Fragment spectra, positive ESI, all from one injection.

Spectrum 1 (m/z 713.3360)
vs > 50 % | 713.335 [C33H54NaO15+ (precursor)]
s 20–50 % | 551.283 [C27H44NaO10+]
w ≤ 5 % | 259.078, 331.189 [C18H28NaO4+], 332.191, 333.196, 347.096, 389.231 [C21H34NaO5+], 552.287
Result: Likely formula C33H54O15 ([M+Na]+, ion C33H54NaO15+). Collision energy 27.5.

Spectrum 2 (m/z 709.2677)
vs > 50 % | 709.267 [C32H46NaO16+ (precursor)]
m 5–20 % | 159.042 [C8H8NaO2+], 547.215 [C26H36NaO11+]
w ≤ 5 % | 185.042 [C6H10NaO5+], 299.056, 322.102, 385.162 [C20H26NaO6+], 531.188, 548.220
Result: Likely formula C32H46O16 ([M+Na]+, ion C32H46NaO16+). Collision energy 27.5.
Candidates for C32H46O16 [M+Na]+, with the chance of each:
- COc1cc(CC(CO)C(CO)Cc2ccc(OC3OC(CO)C(O)C(O)C3O)c(OC)c2)ccc1OC1OC(CO)C(O)C(O)C1O (in silico) 0.16
- Secoisolariciresinol diglucoside, COc1cc(CC(COC2OC(CO)C(O)C(O)C2O)C(COC2OC(CO)C(O)C(O)C2O)Cc2ccc(O)c(OC)c2)ccc1O 0.05
- not listed 0.79

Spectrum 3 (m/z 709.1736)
vs > 50 % | 709.173 [C33H34NaO16+ (precursor)]
s 20–50 % | 403.079 [C21H16NaO7+]
m 5–20 % | 329.084 [C12H18NaO9+]
w ≤ 5 % | 57.034, 73.029 [C3H5O2+], 85.029 [C4H5O2+], 271.080 [C10H16NaO7+], 311.073 [C12H16NaO8+], 404.083
Result: Likely formula C33H34O16 ([M+Na]+, ion C33H34NaO16+). Likely class: Lignan glycosides. Collision energy 27.5.

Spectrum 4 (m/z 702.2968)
vs > 50 % | 331.154 [C19H23O5+]
s 20–50 % | 137.060 [C8H9O2+], 151.075 [C9H11O2+]
m 5–20 % | 119.049 [C8H7O+], 163.075 [C10H11O2+], 177.091 [C11H13O2+], 189.091 [C12H13O2+], 195.080 [C14H11O+], 219.101 [C13H15O3+], 227.107 [C15H15O2+], 255.102 [C16H15O3+], 285.112 [C17H17O4+], 287.128 [C17H19O4+], 313.143 [C19H21O4+]
Result: Likely formula C32H44O16 ([M+NH4]+, ion C32H48NO16+). Collision energy 27.5.

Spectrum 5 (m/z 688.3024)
vs > 50 % | 85.029 [C4H5O2+], 97.029 [C5H5O2+], 105.019 [C3H5O4+], 127.039 [C6H7O3+], 231.050 [C9H11O7+]
s 20–50 % | 69.034 [C4H5O+], 81.034 [C5H5O+], 87.008 [C3H3O3+], 109.029 [C6H5O2+], 145.050 [C6H9O4+], 249.060 [C9H13O8+]
m 5–20 % | 73.029 [C3H5O2+], 99.045 [C5H7O2+], 213.039 [C9H9O6+]
Result: Likely formula C28H46O18 ([M+NH4]+, ion C28H50NO18+). Collision energy 27.5.

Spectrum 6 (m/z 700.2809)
vs > 50 % | 137.060 [C8H9O2+], 175.075 [C11H11O2+]
s 20–50 % | 187.075 [C12H11O2+], 205.086 [C12H13O3+], 235.096 [C13H15O4+]
m 5–20 % | 85.029 [C4H5O2+], 115.054 [C9H7+], 143.049 [C10H7O+], 160.052 [C10H8O2+•], 189.091 [C12H13O2+], 291.101, 323.127 [C20H19O4+], 341.138 [C20H21O5+]
w ≤ 5 % | 157.065 [C11H9O+]
Result: [M+NH4]+, C32H42O16, COc1cc(C2OCC3C(c4ccc(OC5OC(CO)C(O)C(O)C5O)c(OC)c4)OCC23)ccc1OC1OC(CO)C(O)C(O)C1O, Pinoresinol diglucoside [level 2] Isomers are not excluded. Collision energy 27.5.

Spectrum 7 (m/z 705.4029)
vs > 50 % | 705.403 [C33H62NaO14+ (precursor)]
s 20–50 % | 543.350 [C27H52NaO9+]
w ≤ 5 % | 57.071, 67.055, 87.045 [C4H7O2+], 184.074, 203.053 [C6H12NaO6+], 259.080 [C9H16NaO7+], 347.096 [C12H20NaO10+], 365.106 [C12H22NaO11+], 421.131, 544.355, 673.285
Result: Likely formula C33H62O14 ([M+Na]+, ion C33H62NaO14+). Collision energy 27.5.

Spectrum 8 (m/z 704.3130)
vs > 50 % | 137.060 [C8H9O2+]
s 20–50 % | 163.075 [C10H11O2+], 327.159 [C20H23O4+]
m 5–20 % | 85.029 [C4H5O2+], 103.055 [C8H7+], 122.037, 131.049 [C9H7O+], 133.065 [C9H9O+], 135.081 [C9H11O+], 151.075 [C9H11O2+], 203.107 [C13H15O2+], 295.133 [C19H19O3+], 345.170 [C20H25O5+]
w ≤ 5 % | 145.065
Result: Likely formula C32H46O16 ([M+NH4]+, ion C32H50NO16+). Likely class: Lignan glycosides. Collision energy 27.5.
Candidates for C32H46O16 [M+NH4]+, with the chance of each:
- Secoisolariciresinol diglucoside, COc1cc(CC(COC2OC(CO)C(O)C(O)C2O)C(COC2OC(CO)C(O)C(O)C2O)Cc2ccc(O)c(OC)c2)ccc1O 0.30
- COc1cc(CC(C)(OC2OC(CO)C(O)C(O)C2O)C(C)(Cc2ccc(O)c(OC)c2)OC2OC(CO)C(O)C(O)C2O)ccc1O 0.05
- not listed 0.65

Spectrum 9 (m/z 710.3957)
vs > 50 % | 351.253 [C21H35O4+]
s 20–50 % | 67.055 [C5H7+], 79.055 [C6H7+], 81.071 [C6H9+], 93.070 [C7H9+], 95.086 [C7H11+], 277.216 [C18H29O2+]
m 5–20 % | 55.055 [C4H7+], 91.055 [C7H7+], 105.070 [C8H9+], 107.086 [C8H11+], 109.101 [C8H13+], 119.086 [C9H11+], 259.206 [C18H27O+]
Result: Likely formula C33H56O15 ([M+NH4]+, ion C33H60NO15+). Collision energy 27.5.

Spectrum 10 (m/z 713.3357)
vs > 50 % | 713.335 [C33H54NaO15+ (precursor)]
s 20–50 % | 551.283 [C27H44NaO10+]
m 5–20 % | 389.230 [C21H34NaO5+]
w ≤ 5 % | 259.080 [C9H16NaO7+], 347.096 [C12H20NaO10+], 552.288
Result: Likely formula C33H54O15 ([M+Na]+, ion C33H54NaO15+). Collision energy 27.5.

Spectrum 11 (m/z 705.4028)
vs > 50 % | 705.403 [C33H62NaO14+ (precursor)]
s 20–50 % | 543.350 [C27H52NaO9+]
w ≤ 5 % | 185.042 [C6H10NaO5+], 347.096 [C12H20NaO10+], 544.354
Result: Likely formula C33H62O14 ([M+Na]+, ion C33H62NaO14+). Collision energy 27.5.

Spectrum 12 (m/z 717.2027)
vs > 50 % | 97.029 [C5H5O2+], 381.097 [C21H17O7+]
m 5–20 % | 277.086 [C18H13O3+], 305.081 [C19H13O4+], 333.076 [C20H13O5+], 363.086 [C21H15O6+]
w ≤ 5 % | 337.107, 351.086 [C20H15O6+]
Result: Ion formula C34H37O17+; adduct and structure open. Likely class: Lignan glycosides. Collision energy 27.5.

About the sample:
Species named by the depositors: Rostellularia procumbens
Instrument: Q Exactive
Dataset: Reference metabolome of Rostellularia procumbens, several tissues, redundant spectra removed
